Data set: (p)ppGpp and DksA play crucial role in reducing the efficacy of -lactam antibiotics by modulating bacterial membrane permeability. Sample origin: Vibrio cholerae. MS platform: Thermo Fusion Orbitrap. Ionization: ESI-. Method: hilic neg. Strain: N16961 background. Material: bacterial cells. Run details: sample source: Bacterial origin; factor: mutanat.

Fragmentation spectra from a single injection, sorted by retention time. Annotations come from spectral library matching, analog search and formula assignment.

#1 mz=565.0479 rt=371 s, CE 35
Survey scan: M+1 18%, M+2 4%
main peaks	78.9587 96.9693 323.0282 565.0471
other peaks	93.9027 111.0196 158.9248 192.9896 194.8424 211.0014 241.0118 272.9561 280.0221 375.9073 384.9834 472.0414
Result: Neutral formula C15H24N2O17P2 ([M-H]-); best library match Uridine diphosphate glucose, SMILES O=c1nc(O)ccn1C1OC(COP(=O)(O)OP(=O)(O)OC2OC(CO)C(O)C(O)C2O)C(O)C1O. Regioisomers cannot be ruled out by MS2. Class: Nucleosides, nucleotides, and analogues > Pyrimidine nucleotides.
Annotated peaks: 78.9587 = O3P- | 96.9693 = H2O4P- | 111.0196 = C4H3N2O2- | 211.0014 = C5H8O7P- | 241.0118 = C6H10O8P- | 272.9561 = C5H7O9P2- | 280.0221 = C8H11NO8P- | 323.0282 = C9H12N2O9P- | 384.9834 = C9H11N2O11P2- (C6H12O6 lost) | 565.0471 = C15H23N2O17P2- (precursor)

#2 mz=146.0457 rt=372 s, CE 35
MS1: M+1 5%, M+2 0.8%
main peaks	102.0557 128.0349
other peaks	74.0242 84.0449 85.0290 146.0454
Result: Ion formula C5H8NO4-; adduct and structure open. Class: Carboxylic acids and derivatives. Confidence 1.00.
Annotated peaks: 102.0557 = C4H8NO2- (CO2 lost) | 128.0349 = C5H6NO3- (H2O lost) | 146.0454 = C5H8NO4- (precursor)

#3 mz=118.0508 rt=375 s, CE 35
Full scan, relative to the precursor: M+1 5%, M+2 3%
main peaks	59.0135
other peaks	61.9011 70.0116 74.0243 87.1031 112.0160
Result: Ion formula C4H8NO3-; adduct and structure open. Confidence 0.99.
Annotated peaks: 59.0135 = C2H3O2- (C2H5NO lost) | 74.0243 = C2H4NO2- (C2H4O lost)
